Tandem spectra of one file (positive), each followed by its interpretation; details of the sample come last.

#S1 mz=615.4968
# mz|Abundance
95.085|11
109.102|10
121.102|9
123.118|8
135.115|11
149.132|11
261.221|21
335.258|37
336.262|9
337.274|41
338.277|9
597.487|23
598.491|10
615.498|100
Best ion formula, uncertain: C39H67O5+. tR 9.9 min.
Assigned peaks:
- 95.085 C7H11+
- 121.102 C9H13+
- 149.132 C11H17+
- 261.221 C18H29O+
- 335.258 C21H35O3+
- 337.274 C21H37O3+
- 597.487 C39H65O4+ (H2O lost)
- 615.498 C39H67O5+ precursor

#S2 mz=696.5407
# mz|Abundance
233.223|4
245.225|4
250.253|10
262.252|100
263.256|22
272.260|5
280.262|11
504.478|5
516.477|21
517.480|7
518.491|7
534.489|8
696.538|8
C40H74NO8+; most likely C40H73NO8 as [M+H]+. No structure assigned. Likely class: Sphingolipids. tR 9.9 min.
Assigned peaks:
- 245.225 C18H29+
- 250.253 C17H32N+
- 262.252 C18H32N+
- 280.262 C18H34NO+
- 504.478 C33H62NO2+
- 516.477 C34H62NO2+
- 518.491 C34H64NO2+
- 534.489 C34H64NO3+
- 696.538 C40H74NO8+ precursor

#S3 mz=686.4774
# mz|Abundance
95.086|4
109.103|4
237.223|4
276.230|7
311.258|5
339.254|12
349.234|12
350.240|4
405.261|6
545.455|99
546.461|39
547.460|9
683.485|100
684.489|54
phosphatidylethanolamine; PE 32:3; C37H68NO8P; [M+H]+. tR 10.0 min.
Assigned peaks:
- 95.086 C7H11+
- 276.230 C18H30NO+
- 311.258 C19H35O3+
- 405.261 C24H37O5+
- 545.455 C35H61O4+

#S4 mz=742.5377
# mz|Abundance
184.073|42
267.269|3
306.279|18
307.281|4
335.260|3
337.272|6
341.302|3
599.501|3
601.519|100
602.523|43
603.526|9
Composition C41H77NO8P+; not identified further. tR 10.0 min.
Assigned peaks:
- 184.073 C5H15NO4P+
- 306.279 C20H36NO+
- 337.272 C21H37O3+
- 601.519 C39H69O4+

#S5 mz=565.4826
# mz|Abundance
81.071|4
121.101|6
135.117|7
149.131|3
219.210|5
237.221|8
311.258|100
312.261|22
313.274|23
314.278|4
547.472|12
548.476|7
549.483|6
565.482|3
C35H65O5+; most likely C35H64O5 as [M+H]+. No structure assigned. Likely class: Glycerolipids. tR 10.1 min.
Assigned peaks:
- 121.101 C9H13+
- 135.117 C10H15+
- 219.210 C16H27+
- 237.221 C16H29O+
- 311.258 C19H35O3+
- 313.274 C19H37O3+
- 547.472 C35H63O4+ (H2O lost)
- 565.482 C35H65O5+ precursor

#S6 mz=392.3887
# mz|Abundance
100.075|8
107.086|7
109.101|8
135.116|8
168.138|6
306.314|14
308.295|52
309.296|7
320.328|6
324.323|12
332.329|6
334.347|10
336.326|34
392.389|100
Best formula C26H49NO as [M+H]+; not identified further. tR 10.1 min.
Assigned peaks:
- 100.075 C5H10NO+
- 107.086 C8H11+
- 109.101 C8H13+
- 135.116 C10H15+
- 168.138 C10H18NO+
- 306.314 C21H40N+ (C5H10O lost)
- 308.295 C20H38NO+ (C6H12 lost)
- 332.329 C23H42N+ (C3H8O lost)
- 334.347 C23H44N+ (C3H6O lost)
- 336.326 C22H42NO+ (C4H8 lost)
- 392.389 C26H50NO+ precursor

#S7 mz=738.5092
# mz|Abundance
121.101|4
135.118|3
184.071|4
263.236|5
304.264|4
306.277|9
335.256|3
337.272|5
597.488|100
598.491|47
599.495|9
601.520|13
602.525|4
Level 3: PE 36:5 | C41H72NO8P | [M+H]+. Only the total of carbons and double bonds is known. tR 10.1 min.
Assigned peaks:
- 263.236 C18H31O+
- 306.277 C20H36NO+
- 337.272 C21H37O3+
- 597.488 C39H65O4+
- 601.520 C39H69O4+

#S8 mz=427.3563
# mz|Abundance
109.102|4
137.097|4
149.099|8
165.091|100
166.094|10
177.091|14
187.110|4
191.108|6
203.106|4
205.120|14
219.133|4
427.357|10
Composition C29H47O2+; not identified further. tR 10.3 min.
Assigned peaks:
- 137.097 C9H13O+
- 165.091 C10H13O2+
- 177.091 C11H13O2+
- 203.106 C13H15O2+
- 427.357 C29H47O2+ precursor
Chance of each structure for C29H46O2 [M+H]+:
- CC(C)=CCCC(C)=CCCC(C)CCCC1(C)CCc2c(C)c(O)c(C)c(C)c2O1 (48%)
- something else (52%)

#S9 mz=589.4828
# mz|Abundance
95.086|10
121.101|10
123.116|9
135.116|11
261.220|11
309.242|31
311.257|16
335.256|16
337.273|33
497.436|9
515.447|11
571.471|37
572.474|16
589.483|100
Composition C37H65O5+; not identified further. tR 10.4 min.
Assigned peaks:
- 95.086 C7H11+
- 121.101 C9H13+
- 123.116 C9H15+
- 135.116 C10H15+
- 261.220 C18H29O+
- 309.242 C19H33O3+
- 311.257 C19H35O3+
- 335.256 C21H35O3+
- 337.273 C21H37O3+
- 497.436 C34H57O2+ (C3H8O3 lost)
- 515.447 C34H59O3+ (C3H6O2 lost)
- 571.471 C37H63O4+ (H2O lost)
- 589.483 C37H65O5+ precursor

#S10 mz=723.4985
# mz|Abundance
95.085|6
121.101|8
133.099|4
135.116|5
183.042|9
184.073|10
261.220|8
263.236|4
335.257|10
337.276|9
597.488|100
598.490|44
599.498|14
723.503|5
C41H72O8P+; most likely C41H71O8P as [M+H]+. No structure assigned. tR 10.4 min.
Assigned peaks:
- 95.085 C7H11+
- 121.101 C9H13+
- 135.116 C10H15+
- 183.042 C5H12O5P+
- 184.073 C9H12O4+•
- 261.220 C18H29O+
- 263.236 C18H31O+
- 335.257 C21H35O3+
- 597.488 C39H65O4+
- 723.503 C41H72O8P+ precursor
Chance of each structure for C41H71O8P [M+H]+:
- CCC=CCC=CCC=CCCCCCCCC(=O)OC(COC(=O)CCCCCCCC=CCC=CCCCCC)COP(=O)(O)OCC (30%)
- something else (70%)

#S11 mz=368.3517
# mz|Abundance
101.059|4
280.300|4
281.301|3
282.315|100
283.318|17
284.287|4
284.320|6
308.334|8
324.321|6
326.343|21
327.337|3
Composition C23H46NO2+; not identified further. tR 10.5 min.
Assigned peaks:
- 280.300 C19H38N+ (C4H8O2 lost)
- 282.315 C19H40N+ (C4H6O2 lost)
- 326.343 C21H44NO+ (C2H2O lost)

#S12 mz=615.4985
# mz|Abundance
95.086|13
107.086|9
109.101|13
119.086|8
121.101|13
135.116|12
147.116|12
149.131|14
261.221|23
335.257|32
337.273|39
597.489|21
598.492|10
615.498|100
Best ion formula, uncertain: C39H67O5+. tR 10.5 min.
Assigned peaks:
- 95.086 C7H11+
- 107.086 C8H11+
- 109.101 C8H13+
- 119.086 C9H11+
- 121.101 C9H13+
- 135.116 C10H15+
- 147.116 C11H15+
- 149.131 C11H17+
- 261.221 C18H29O+
- 335.257 C21H35O3+
- 337.273 C21H37O3+
- 597.489 C39H65O4+ (H2O lost)
- 615.498 C39H67O5+ precursor

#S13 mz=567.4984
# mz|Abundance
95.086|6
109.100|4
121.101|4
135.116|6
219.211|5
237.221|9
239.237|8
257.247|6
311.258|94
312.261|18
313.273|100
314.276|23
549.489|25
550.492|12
C35H67O5+; most likely C35H66O5 as [M+H]+. No structure assigned. tR 10.5 min.
Assigned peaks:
- 95.086 C7H11+
- 109.100 C8H13+
- 121.101 C9H13+
- 135.116 C10H15+
- 219.211 C16H27+
- 237.221 C16H29O+
- 239.237 C16H31O+
- 257.247 C16H33O2+
- 311.258 C19H35O3+
- 313.273 C19H37O3+
- 549.489 C35H65O4+ (H2O lost)

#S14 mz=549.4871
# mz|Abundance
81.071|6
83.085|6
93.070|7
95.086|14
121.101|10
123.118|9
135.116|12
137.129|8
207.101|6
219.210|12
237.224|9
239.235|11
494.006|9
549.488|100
C35H65O4+; most likely C35H66O5 as [M+H-H2O]+. No structure assigned. tR 10.5 min.
Assigned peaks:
- 83.085 C6H11+
- 93.070 C7H9+
- 95.086 C7H11+
- 121.101 C9H13+
- 135.116 C10H15+
- 207.101 C12H15O3+
- 219.210 C16H27+
- 549.488 C35H65O4+ precursor

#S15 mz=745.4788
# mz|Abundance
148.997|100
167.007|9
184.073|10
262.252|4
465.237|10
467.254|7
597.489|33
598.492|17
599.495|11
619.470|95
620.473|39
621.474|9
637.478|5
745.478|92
C41H71NaO8P+; most likely C41H71O8P as [M+Na]+. No structure assigned. tR 10.6 min.
Assigned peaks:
- 148.997 C2H7NaO4P+
- 167.007 C2H9NaO5P+
- 184.073 C9H12O4+•
- 465.237 C23H39NaO6P+
- 597.489 C39H65O4+
- 637.478 C39H66NaO5+
- 745.478 C41H71NaO8P+ precursor
Chance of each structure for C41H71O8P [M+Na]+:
- CCC=CCC=CCC=CCCCCCCCC(=O)OC(COC(=O)CCCCCCCC=CCC=CCCCCC)COP(=O)(O)OCC (30%)
- something else (70%)

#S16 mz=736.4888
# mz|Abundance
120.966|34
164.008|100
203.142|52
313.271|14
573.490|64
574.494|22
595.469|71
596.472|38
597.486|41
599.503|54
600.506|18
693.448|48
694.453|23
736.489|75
C39H72NNaO8P+; most likely C39H72NO8P as [M+Na]+. No structure assigned. Likely class: Glycerophospholipids. tR 10.9 min.
Assigned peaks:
- 164.008 C2H8NNaO4P+
- 693.448 C37H67NaO8P+ (C2H5N lost)
- 736.489 C39H72NNaO8P+ precursor

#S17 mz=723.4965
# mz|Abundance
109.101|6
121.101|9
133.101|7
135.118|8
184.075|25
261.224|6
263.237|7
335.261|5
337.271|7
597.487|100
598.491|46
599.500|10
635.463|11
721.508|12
C41H72O8P+; most likely C41H71O8P as [M+H]+. No structure assigned. tR 11.0 min.
Assigned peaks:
- 109.101 C8H13+
- 121.101 C9H13+
- 133.101 C10H13+
- 263.237 C18H31O+
- 599.500 C39H67O4+
- 635.463 C34H68O8P+ (C7H4 lost)
Chance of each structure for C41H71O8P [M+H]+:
- CCC=CCC=CCC=CCCCCCCCC(=O)OC(COC(=O)CCCCCCCC=CCC=CCCCCC)COP(=O)(O)OCC (30%)
- something else (70%)

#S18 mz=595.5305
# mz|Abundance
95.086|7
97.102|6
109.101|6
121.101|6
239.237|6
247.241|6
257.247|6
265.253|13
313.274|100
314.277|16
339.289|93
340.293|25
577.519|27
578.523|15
Best ion formula, uncertain: C37H71O5+. tR 11.0 min.
Assigned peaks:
- 95.086 C7H11+
- 109.101 C8H13+
- 121.101 C9H13+
- 239.237 C16H31O+
- 247.241 C18H31+
- 257.247 C16H33O2+
- 265.253 C18H33O+
- 313.274 C19H37O3+
- 339.289 C21H39O3+
- 577.519 C37H69O4+ (H2O lost)

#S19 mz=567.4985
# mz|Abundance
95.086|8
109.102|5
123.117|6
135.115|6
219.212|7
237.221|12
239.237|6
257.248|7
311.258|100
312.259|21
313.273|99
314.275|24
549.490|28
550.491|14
C35H67O5+; most likely C35H66O5 as [M+H]+. No structure assigned. tR 11.1 min.
Assigned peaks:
- 95.086 C7H11+
- 109.102 C8H13+
- 123.117 C9H15+
- 237.221 C16H29O+
- 239.237 C16H31O+
- 257.248 C16H33O2+
- 311.258 C19H35O3+
- 313.273 C19H37O3+
- 549.490 C35H65O4+ (H2O lost)

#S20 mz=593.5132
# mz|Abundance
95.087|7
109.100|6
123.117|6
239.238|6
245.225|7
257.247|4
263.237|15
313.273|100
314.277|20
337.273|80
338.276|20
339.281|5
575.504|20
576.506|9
C37H69O5+; most likely C37H68O5 as [M+H]+. No structure assigned. tR 11.1 min.
Assigned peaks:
- 109.100 C8H13+
- 123.117 C9H15+
- 239.238 C16H31O+
- 245.225 C18H29+
- 263.237 C18H31O+
- 313.273 C19H37O3+
- 337.273 C21H37O3+
- 575.504 C37H67O4+ (H2O lost)

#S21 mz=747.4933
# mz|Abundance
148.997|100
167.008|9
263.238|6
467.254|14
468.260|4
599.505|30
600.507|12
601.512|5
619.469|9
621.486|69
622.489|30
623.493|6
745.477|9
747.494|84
C41H73NaO8P+; most likely C41H73O8P as [M+Na]+. No structure assigned. tR 11.4 min.
Assigned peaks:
- 148.997 C2H7NaO4P+
- 167.008 C2H9NaO5P+
- 599.505 C39H67O4+
- 747.494 C41H73NaO8P+ precursor
Chance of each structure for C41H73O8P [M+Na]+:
- CCCCCC=CCC=CCCCCCCCC(=O)OCC(COP(=O)(O)OCC)OC(=O)CCCCCCCC=CCC=CCCCCC (30%)
- CCCC=CCC=CCCCCCCCC(=O)OCC(COP(=O)(O)OCC)OC(=O)CCCCCCCCCC=CCC=CCCCCC (7%)
- CCCCC=CCC=CCCCCCCCC(=O)OCC(COP(=O)(O)OCC)OC(=O)CCCCCCCC=CCC=CCCCCCC (3%)
- something else (60%)

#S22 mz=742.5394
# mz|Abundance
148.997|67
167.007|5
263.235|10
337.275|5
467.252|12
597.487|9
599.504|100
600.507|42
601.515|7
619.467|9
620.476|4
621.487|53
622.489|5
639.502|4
Composition C41H77NO8P+; not identified further. tR 11.4 min.
Assigned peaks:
- 337.275 C21H37O3+
- 599.504 C39H67O4+
- 619.467 C34H68O7P+

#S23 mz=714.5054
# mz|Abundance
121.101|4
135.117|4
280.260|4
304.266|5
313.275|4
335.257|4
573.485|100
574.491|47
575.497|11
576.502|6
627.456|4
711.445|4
Lipid: PE 34:3 (C39H72NO8P, [M+H]+). Only the total of carbons and double bonds is known. tR 11.6 min.
Assigned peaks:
- 121.101 C9H13+
- 335.257 C21H35O3+
- 573.485 C37H65O4+

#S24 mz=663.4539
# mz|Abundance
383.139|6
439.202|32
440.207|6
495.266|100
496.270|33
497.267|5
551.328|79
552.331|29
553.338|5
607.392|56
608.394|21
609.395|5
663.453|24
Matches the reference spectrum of Tris(2,4-di-tert-butylphenyl)phosphate. Formula C42H63O4P, ion [M+H]+, structure CC(C)(C)c1ccc(OP(=O)(Oc2ccc(C(C)(C)C)cc2C(C)(C)C)Oc2ccc(C(C)(C)C)cc2C(C)(C)C)c(C(C)(C)C)c1. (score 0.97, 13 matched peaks). tR 11.8 min.
Assigned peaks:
- 383.139 C22H24O4P+
- 439.202 C26H32O4P+
- 495.266 C30H40O4P+
- 551.328 C34H48O4P+
- 607.392 C38H56O4P+ (C4H8 lost)
- 663.453 C42H64O4P+ precursor

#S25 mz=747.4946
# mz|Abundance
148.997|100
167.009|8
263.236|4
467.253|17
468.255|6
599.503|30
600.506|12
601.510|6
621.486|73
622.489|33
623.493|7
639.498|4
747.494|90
C41H73NaO8P+; most likely C41H73O8P as [M+Na]+. No structure assigned. tR 11.9 min.
Assigned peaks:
- 148.997 C2H7NaO4P+
- 167.009 C2H9NaO5P+
- 263.236 C18H31O+
- 747.494 C41H73NaO8P+ precursor
Chance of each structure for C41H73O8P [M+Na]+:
- CCCCCC=CCC=CCCCCCCCC(=O)OCC(COP(=O)(O)OCC)OC(=O)CCCCCCCC=CCC=CCCCCC (30%)
- CCCC=CCC=CCCCCCCCC(=O)OCC(COP(=O)(O)OCC)OC(=O)CCCCCCCCCC=CCC=CCCCCC (7%)
- CCCCC=CCC=CCCCCCCCC(=O)OCC(COP(=O)(O)OCC)OC(=O)CCCCCCCC=CCC=CCCCCCC (3%)
- something else (60%)

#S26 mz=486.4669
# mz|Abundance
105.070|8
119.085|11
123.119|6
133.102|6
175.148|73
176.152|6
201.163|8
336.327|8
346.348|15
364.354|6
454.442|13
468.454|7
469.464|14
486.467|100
Best ion formula, uncertain: C33H60NO+. tR 12.0 min.
Assigned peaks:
- 105.070 C8H9+
- 119.085 C9H11+
- 175.148 C13H19+
- 201.163 C15H21+
- 336.327 C22H42NO+
- 346.348 C24H44N+
- 454.442 C32H56N+ (CH4O lost)
- 468.454 C33H58N+ (H2O lost)
- 469.464 C33H59N+•
- 486.467 C33H60NO+ precursor

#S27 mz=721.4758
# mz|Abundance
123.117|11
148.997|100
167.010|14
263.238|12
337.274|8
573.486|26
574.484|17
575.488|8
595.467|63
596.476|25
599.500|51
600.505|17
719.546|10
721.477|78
C39H71NaO8P+; most likely C39H71O8P as [M+Na]+. No structure assigned. Likely class: Glycerophospholipids. tR 12.3 min.
Assigned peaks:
- 123.117 C9H15+
- 148.997 C2H7NaO4P+
- 263.238 C18H31O+
- 337.274 C21H37O3+
- 599.500 C37H68NaO4+
- 721.477 C39H71NaO8P+ precursor
Chance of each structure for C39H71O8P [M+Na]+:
- CCC=CCC=CCC=CCCCCCCCC(=O)OC(COC(=O)CCCCCCCCCCCCCCC)COP(=O)(O)OCC (30%)
- CCC=CCC=CCC=CCCCCCCCC(=O)OCC(COP(=O)(O)OCC)OC(=O)CCCCCCCCCCCCCCC (in silico) (6%)
- CCCCC=CCCCCCCCC(=O)OCC(COP(=O)(O)OCC)OC(=O)CCCCCCCCCC=CCC=CCCCCC (5%)
- something else (59%)

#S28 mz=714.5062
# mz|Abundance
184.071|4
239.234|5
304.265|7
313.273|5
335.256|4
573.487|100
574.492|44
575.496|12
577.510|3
Lipid: PE 34:3 (C39H72NO8P, [M+H]+). tR 13.2 min.
Assigned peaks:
- 313.273 C19H37O3+
- 573.487 C37H65O4+

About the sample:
Source given for the study: food metagenome
Instrument: maXis
Extract: ethanol
Material: mango
Method: dilution 1x
Study: GFOP - Food - Plate16 fruit/veg
